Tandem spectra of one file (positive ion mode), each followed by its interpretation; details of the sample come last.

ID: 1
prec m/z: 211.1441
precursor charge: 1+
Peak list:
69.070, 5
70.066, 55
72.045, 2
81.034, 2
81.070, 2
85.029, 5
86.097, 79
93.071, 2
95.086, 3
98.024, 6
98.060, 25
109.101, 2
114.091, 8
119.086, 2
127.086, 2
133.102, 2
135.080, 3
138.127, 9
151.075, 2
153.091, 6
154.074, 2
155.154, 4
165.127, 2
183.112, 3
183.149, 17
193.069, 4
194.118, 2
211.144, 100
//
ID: [M+H]+ of C11H18N2O2. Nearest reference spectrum Cyclo(proline-leucine), CC(C)CC1N=C(O)C2CCCN2C1=O; the fit is partial, so an isomer is as likely. Class: Organic acids and derivatives / Carboxylic acids and derivatives. Elutes at 170 s.

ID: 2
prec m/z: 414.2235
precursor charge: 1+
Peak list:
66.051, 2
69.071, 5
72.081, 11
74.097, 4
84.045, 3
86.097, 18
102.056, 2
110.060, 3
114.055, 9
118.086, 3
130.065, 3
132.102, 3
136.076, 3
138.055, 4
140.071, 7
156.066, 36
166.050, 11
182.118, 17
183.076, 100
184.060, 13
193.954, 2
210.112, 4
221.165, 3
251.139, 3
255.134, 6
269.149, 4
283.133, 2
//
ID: The ion is C19H32N3O7+. Another ion of the same compound would help confirm this. (p = 0.92). Elutes at 170 s.

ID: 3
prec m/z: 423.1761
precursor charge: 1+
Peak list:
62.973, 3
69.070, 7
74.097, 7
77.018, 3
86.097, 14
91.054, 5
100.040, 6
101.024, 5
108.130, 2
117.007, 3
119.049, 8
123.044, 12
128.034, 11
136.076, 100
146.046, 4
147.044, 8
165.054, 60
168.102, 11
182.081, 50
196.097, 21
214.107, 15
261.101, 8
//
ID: Likely formula C20H26N2O8 ([M+H]+, ion C20H27N2O8+). Class: Carboxylic acids and derivatives. (p = 0.98). Elutes at 172 s.

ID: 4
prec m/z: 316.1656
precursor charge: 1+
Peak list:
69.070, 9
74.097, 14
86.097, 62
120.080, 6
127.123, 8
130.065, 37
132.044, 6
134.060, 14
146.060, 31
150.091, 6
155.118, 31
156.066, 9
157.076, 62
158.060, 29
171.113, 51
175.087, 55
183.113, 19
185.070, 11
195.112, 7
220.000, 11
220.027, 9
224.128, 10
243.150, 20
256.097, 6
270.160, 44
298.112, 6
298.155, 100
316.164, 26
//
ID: Level 2: C17H21N3O3 | [M+H]+ | CC(C)CC1NC(=O)C2CC3(O)c4ccccc4NC3N2C1=O Regioisomers cannot be ruled out by MS2. Class: Indoles and derivatives. Elutes at 173 s.

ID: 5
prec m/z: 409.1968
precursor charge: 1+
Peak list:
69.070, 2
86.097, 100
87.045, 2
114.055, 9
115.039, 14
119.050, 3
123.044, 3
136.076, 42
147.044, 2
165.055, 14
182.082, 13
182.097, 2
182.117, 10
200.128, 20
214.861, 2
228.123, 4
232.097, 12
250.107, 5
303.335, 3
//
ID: Likely formula C20H28N2O7 ([M+H]+, ion C20H29N2O7+). Class: Carboxylic acids and derivatives. (p = 0.97). Elutes at 174 s.

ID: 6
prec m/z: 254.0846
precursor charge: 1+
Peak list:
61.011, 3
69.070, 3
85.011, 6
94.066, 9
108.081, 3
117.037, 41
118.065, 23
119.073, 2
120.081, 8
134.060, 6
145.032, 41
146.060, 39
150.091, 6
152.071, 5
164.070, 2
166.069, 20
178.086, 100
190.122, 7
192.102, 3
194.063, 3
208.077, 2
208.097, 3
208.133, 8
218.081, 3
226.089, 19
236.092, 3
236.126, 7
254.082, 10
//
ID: Ion formula probably C12H16NO3S+. (p = 0.68). Elutes at 174 s.

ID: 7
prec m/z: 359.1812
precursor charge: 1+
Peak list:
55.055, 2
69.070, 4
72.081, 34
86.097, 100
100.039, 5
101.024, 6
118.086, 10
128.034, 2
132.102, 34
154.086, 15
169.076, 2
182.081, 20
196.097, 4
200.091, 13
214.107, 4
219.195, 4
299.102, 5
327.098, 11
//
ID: Likely formula C16H26N2O7 ([M+H]+, ion C16H27N2O7+). Class: Carboxylic acids and derivatives. (p = 0.99). Elutes at 174 s.

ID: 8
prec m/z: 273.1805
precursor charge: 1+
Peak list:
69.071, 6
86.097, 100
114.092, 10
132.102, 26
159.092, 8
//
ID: Likely formula C13H24N2O4 ([M+H]+, ion C13H25N2O4+). Class: Carboxylic acids and derivatives. (p = 0.98). Elutes at 176 s.

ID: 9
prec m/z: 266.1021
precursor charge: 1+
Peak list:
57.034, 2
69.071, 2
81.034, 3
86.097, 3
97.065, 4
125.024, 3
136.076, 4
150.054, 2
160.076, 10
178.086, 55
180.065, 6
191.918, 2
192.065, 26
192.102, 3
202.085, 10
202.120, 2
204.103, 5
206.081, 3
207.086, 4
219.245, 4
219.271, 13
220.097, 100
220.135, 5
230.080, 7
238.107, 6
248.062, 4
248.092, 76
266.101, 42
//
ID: Likely formula C13H15NO5 ([M+H]+, ion C13H16NO5+). (p = 0.86). Elutes at 176 s.

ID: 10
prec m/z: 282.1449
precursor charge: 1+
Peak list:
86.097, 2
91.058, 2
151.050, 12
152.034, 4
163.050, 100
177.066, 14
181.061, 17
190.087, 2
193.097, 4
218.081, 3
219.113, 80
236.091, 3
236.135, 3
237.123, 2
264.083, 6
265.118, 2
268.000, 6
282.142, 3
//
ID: Likely formula C13H19N3O4 ([M+H]+, ion C13H20N3O4+). Class: Carboxylic acids and derivatives. (p = 0.76). Elutes at 178 s.

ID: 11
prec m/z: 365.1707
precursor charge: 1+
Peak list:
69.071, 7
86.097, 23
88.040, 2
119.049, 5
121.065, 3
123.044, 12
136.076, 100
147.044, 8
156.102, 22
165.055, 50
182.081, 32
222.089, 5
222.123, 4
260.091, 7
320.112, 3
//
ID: Likely formula C18H24N2O6 ([M+H]+, ion C18H25N2O6+). Class: Carboxylic acids and derivatives. (p = 0.98). Elutes at 178 s.

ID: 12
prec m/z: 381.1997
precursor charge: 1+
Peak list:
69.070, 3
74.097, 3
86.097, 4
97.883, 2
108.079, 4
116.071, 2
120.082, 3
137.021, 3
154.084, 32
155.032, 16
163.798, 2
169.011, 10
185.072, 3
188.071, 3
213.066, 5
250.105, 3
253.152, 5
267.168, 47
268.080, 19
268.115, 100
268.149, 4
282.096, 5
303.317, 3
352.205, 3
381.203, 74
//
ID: Unknown. Elutes at 179 s.

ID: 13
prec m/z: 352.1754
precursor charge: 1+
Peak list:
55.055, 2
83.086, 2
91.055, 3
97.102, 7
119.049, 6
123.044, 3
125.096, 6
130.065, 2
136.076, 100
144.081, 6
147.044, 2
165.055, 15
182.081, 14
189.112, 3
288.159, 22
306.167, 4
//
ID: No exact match. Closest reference: 3-hydroxynonanoyl tyrosine, CCCCCCC(O)CC(=O)NC(Cc1ccc(O)cc1)C(=O)O ([M+H]+ 338.1962), shifted by +13.9793 (+O -H2). That gives C18H25NO6 ([M+H]+). The link is tentative. Elutes at 179 s.

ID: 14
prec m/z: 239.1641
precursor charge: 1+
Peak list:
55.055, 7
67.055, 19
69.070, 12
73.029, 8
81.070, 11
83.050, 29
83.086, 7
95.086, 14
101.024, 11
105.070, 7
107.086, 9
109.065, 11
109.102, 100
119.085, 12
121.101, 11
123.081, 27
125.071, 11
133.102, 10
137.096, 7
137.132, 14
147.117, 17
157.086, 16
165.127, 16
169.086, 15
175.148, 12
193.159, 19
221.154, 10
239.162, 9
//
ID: The ion is C14H23O3+. (p = 1.00). Elutes at 180 s.

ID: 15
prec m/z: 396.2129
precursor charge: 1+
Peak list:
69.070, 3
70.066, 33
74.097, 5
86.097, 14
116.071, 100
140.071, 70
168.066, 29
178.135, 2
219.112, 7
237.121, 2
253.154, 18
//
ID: Likely formula C19H29N3O6 ([M+H]+, ion C19H30N3O6+). Class: Polypeptides. (p = 0.93). Elutes at 181 s.

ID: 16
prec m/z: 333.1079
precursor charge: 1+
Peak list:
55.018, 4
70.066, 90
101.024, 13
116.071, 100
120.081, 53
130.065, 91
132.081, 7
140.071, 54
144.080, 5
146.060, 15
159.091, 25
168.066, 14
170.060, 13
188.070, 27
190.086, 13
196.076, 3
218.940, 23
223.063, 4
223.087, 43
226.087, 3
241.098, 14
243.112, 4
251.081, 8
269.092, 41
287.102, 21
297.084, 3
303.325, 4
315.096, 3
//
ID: Likely formula C16H16N2O6 ([M+H]+, ion C16H17N2O6+). Class: Carboxylic acids and derivatives. (p = 1.00). Elutes at 182 s.
Structure candidates for C16H16N2O6 [M+H]+, most likely first: O=C(O)CCC(=O)C(=O)NC(Cc1c[nH]c2ccccc12)C(=O)O (in silico): 0.16; something else: 0.84

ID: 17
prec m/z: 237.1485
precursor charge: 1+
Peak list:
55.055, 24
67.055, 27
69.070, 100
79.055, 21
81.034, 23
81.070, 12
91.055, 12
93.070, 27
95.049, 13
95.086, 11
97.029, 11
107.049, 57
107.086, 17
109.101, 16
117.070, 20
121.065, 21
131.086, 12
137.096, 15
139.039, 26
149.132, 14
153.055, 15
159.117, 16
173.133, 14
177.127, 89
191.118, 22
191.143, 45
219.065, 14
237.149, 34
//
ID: The ion is C14H21O3+. (p = 1.00). Elutes at 182 s.

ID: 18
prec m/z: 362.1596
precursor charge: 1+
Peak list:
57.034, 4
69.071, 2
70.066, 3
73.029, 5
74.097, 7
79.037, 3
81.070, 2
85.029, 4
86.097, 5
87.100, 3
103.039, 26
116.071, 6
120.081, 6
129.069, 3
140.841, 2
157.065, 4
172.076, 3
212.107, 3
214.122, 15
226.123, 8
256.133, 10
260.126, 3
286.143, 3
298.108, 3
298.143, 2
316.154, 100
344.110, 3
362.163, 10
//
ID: Likely formula C19H23NO6 ([M+H]+, ion C19H24NO6+). (p = 0.88). Elutes at 182 s.

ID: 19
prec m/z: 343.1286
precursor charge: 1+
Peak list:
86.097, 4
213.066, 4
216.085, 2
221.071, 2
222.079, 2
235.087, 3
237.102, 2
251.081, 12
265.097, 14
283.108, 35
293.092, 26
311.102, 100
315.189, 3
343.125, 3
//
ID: Likely formula C18H18N2O5 ([M+H]+, ion C18H19N2O5+). (p = 0.89). Elutes at 183 s.

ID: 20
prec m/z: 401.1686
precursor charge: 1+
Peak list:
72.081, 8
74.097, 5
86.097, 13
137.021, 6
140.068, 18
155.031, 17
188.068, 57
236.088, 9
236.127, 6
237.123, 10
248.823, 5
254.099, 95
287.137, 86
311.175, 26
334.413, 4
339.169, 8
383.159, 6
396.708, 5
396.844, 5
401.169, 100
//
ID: The ion is C19H26N2NaO6+. Another ion of the same compound would help confirm this. (p = 0.95). Elutes at 184 s.

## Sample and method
Organisms in the study include: Botrytis cinerea, Bacillus subtilis
Mass spectrometer: Q Exactive HF
Method: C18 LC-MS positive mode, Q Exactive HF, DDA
Title: Botrytis-Bacillus - Interaction
Accession: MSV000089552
